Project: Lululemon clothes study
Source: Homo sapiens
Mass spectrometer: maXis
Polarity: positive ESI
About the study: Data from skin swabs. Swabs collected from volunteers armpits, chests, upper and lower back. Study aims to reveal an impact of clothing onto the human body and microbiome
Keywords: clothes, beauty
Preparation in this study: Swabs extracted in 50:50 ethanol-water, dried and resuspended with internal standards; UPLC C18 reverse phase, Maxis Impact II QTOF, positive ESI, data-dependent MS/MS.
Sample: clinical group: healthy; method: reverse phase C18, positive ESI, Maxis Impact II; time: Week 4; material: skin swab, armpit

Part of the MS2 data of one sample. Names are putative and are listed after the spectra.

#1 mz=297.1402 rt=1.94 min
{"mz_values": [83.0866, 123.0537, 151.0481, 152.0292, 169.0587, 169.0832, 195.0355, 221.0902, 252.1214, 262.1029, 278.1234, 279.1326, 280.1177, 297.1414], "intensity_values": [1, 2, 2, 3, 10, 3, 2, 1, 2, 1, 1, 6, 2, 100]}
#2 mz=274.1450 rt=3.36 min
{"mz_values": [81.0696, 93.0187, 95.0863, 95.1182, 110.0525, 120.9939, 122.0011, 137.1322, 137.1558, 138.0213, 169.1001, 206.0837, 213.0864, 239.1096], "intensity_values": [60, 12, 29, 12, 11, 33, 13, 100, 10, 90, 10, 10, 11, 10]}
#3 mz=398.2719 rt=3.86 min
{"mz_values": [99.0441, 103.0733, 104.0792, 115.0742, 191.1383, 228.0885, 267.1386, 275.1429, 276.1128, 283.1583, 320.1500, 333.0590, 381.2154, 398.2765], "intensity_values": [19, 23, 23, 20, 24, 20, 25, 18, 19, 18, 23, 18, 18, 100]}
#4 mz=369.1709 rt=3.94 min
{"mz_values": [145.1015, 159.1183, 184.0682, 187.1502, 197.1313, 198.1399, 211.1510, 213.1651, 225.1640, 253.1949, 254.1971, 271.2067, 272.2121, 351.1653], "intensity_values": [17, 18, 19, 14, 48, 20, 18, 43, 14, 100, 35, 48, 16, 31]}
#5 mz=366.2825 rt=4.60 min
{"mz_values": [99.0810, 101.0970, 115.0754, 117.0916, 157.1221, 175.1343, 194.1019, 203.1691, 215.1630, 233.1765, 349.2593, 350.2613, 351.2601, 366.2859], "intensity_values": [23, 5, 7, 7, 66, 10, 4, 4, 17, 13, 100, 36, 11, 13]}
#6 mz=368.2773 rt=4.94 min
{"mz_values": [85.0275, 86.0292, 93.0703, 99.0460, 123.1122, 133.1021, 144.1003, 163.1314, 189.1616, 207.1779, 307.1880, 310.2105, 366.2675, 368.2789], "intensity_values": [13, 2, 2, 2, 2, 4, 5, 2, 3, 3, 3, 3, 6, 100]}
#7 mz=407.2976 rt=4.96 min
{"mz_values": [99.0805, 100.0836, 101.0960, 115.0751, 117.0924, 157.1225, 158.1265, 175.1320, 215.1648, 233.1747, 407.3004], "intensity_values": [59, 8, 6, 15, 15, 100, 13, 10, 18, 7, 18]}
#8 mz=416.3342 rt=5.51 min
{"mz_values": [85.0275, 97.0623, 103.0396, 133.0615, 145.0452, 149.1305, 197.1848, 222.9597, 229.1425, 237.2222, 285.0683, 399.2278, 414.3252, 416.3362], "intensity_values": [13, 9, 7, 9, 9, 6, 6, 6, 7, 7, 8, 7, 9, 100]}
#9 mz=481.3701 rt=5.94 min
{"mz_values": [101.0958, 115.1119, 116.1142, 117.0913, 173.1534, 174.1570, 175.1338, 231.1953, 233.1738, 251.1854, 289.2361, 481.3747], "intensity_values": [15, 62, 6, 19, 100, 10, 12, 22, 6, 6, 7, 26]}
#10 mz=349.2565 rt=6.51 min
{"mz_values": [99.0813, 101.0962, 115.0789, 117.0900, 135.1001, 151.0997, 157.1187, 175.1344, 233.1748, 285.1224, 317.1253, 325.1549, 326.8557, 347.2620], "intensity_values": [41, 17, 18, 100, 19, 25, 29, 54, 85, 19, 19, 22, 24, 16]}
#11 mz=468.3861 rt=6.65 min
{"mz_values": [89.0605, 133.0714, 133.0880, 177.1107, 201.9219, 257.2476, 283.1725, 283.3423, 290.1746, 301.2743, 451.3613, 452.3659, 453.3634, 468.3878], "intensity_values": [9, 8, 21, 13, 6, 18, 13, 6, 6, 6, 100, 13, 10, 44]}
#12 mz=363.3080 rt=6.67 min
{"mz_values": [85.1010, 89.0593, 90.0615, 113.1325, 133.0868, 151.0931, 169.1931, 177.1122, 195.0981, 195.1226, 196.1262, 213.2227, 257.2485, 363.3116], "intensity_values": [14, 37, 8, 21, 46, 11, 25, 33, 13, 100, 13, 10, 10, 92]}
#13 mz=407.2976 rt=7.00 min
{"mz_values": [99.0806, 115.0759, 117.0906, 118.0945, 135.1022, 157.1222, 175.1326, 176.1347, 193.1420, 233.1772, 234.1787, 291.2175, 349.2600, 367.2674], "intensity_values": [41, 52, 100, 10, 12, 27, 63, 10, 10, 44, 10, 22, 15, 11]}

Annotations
1 (297.1402): C12H22N2NaO5+; most likely C12H22N2O5 as [M+Na]+. No structure assigned.
Assigned peaks: 83.0866 C6H11+; 151.0481 C5H8N2NaO2+; 169.0587 C5H10N2NaO3+; 195.0355 C6H8N2NaO4+; 252.1214 C11H19NNaO4+ (loss of CH3NO); 279.1326 C12H20N2NaO4+ (loss of H2O); 280.1177 C12H19NNaO5+ (loss of NH3); 297.1414 precursor
Possible structures for C12H22N2O5 [M+Na]+ (probability): N(2)-(3-hydroxy-3-methylhexanoyl)-glutamine, CCCC(C)(O)CC(=O)NC(CCC(N)=O)C(=O)O 0.30; 5-amino-2-(3-hydroxyheptanoylamino)-5-oxopentanoic acid, CCCCC(O)CC(=O)NC(CCC(N)=O)C(=O)O (in silico) 0.05; not listed 0.65
2 (274.1450): C13H24NO3S+; most likely C13H23NO3S as [M+H]+. No structure assigned.
Assigned peaks: 81.0696 C6H9+; 95.0863 C7H11+; 137.1322 C10H17+; 138.0213 C3H8NO3S+; 169.1001 C13H13+; 206.0837 C8H16NO3S+ (loss of C5H8); 239.1096 C13H19O2S+ (loss of H2O + NH3)
Possible structures for C13H23NO3S [M+H]+ (probability): CC1(C)C2CCC1(C)C(NC(=O)CS(C)(=O)=O)C2 (in silico) 0.14; not listed 0.86
3 (398.2719): Unknown.
4 (369.1709): Level 3: C19H28O5S | [M+H]+ | dehydroepiandrosterone sulfate or isomer | CC12CCC3C(CC=C4CC(OS(=O)(=O)O)CCC43C)C1CCC2=O. Class: Lipids and lipid-like molecules / Steroids and steroid derivatives.
Assigned peaks: 145.1015 C11H13+; 159.1183 C12H15+; 197.1313 C15H17+; 211.1510 C13H23S+; 225.1640 C17H21+; 271.2067 C19H27O+ (loss of H2O4S); 351.1653 C19H27O4S+ (loss of H2O)
5 (366.2825): C18H40NO6+; most likely C18H36O6 as [M+NH4]+. No structure assigned.
Assigned peaks: 99.0810 C6H11O+; 101.0970 C6H13O+; 115.0754 C6H11O2+; 117.0916 C6H13O2+; 157.1221 C9H17O2+; 175.1343 C9H19O3+; 194.1019 C7H16NO5+; 233.1765 C12H25O4+; 349.2593 C18H37O6+ (loss of NH3); 366.2859 precursor
Possible structures for C18H36O6 [M+NH4]+ (probability): CC1COC(C)COC(C)COC(C)COC(C)COC(C)CO1 0.08; 1,5,9,13,17,21-hexaoxacyclotetracosane, C1COCCCOCCCOCCCOCCCOCCCOC1 0.04; C=CCOCC(C)OCC(C)OCC(C)OCC(C)OCC(C)O 0.03; not listed 0.85
6 (368.2773): Level 3: CAR 14:2 | C21H37NO4 | [M+H]+. Double-bond position and branching are not determined.
Assigned peaks: 85.0275 C4H5O2+; 93.0703 C7H9+; 133.1021 C10H13+; 144.1003 C7H14NO2+; 163.1314 C8H19O3+; 189.1616 C14H21+; 368.2789 precursor
7 (407.2976): C21H43O7+; most likely C21H42O7 as [M+H]+. No structure assigned. Class: Organooxygen compounds.
Assigned peaks: 99.0805 C6H11O+; 101.0960 C6H13O+; 115.0751 C6H11O2+; 117.0924 C6H13O2+; 157.1225 C9H17O2+; 175.1320 C9H19O3+; 215.1648 C12H23O3+; 233.1747 C12H25O4+; 407.3004 precursor
Possible structures for C21H42O7 [M+H]+ (probability): C=CCOCC(C)OCC(C)OCC(C)OCC(C)OCC(C)OCC(C)O 0.45; not listed 0.55
8 (416.3342): Level 3: CAR 16:0;O | C23H45NO5 | [M+H]+. The places of the oxygens and of any double bond are not determined.
Assigned peaks: 85.0275 C4H5O2+; 103.0396 C4H7O3+; 229.1425 C12H21O4+; 237.2222 C16H29O+; 416.3362 precursor
9 (481.3701): C25H53O8+; most likely C25H52O8 as [M+H]+. No structure assigned.
Assigned peaks: 101.0958 C6H13O+; 115.1119 C7H15O+; 117.0913 C6H13O2+; 173.1534 C10H21O2+; 175.1338 C9H19O3+; 231.1953 C13H27O3+; 233.1738 C12H25O4+; 251.1854 C12H27O5+; 289.2361 C16H33O4+; 481.3747 precursor
Possible structures for C25H52O8 [M+H]+ (probability): CCCCOCC(C)OCC(C)OCC(C)OCC(C)OCC(C)OCC(C)OCC(C)O 0.15; CC(C)COC(C)COC(C)COC(C)COC(C)COC(C)COC(C)COC(C)CO 0.15; CCCCOC(C)COC(C)COC(C)COC(C)COC(C)COC(C)COC(C)CO 0.06; CCC(C)OCC(C)OCC(C)OCC(C)OCC(C)OCC(C)OCC(C)OCC(C)O 0.04; not listed 0.60
10 (349.2565): Composition C18H37O6+; not identified further.
Assigned peaks: 99.0813 C6H11O+; 101.0962 C6H13O+; 117.0900 C6H13O2+; 135.1001 C6H15O3+; 175.1344 C9H19O3+; 233.1748 C12H25O4+
11 (468.3861): Composition C24H54NO7+; not identified further. Class: Organooxygen compounds.
Assigned peaks: 257.2476 C16H33O2+; 283.1725 C12H27O7+; 451.3613 C24H51O7+ (loss of NH3); 468.3878 precursor
12 (363.3080): Composition C20H43O5+; not identified further.
Assigned peaks: 85.1010 C6H13+; 113.1325 C8H17+; 195.1226 C8H19O5+; 213.2227 C14H29O+; 257.2485 C16H33O2+; 363.3116 precursor
13 (407.2976): Composition C21H43O7+; not identified further. Class: Organooxygen compounds.
Assigned peaks: 99.0806 C6H11O+; 115.0759 C6H11O2+; 117.0906 C6H13O2+; 135.1022 C6H15O3+; 157.1222 C9H17O2+; 175.1326 C9H19O3+; 193.1420 C9H21O4+; 233.1772 C12H25O4+; 291.2175 C15H31O5+; 349.2600 C18H37O6+ (loss of C3H6O); 367.2674 C18H39O7+ (loss of C3H4)
Possible structures (probability): PPG (7), CC(O)COC(C)COC(C)COC(C)COC(C)COC(C)COC(C)CO as [M+H-H2O]+ 0.07; C=CCOCC(C)OCC(C)OCC(C)OCC(C)OCC(C)OCC(C)O as [M+H]+ 0.03; not listed 0.90
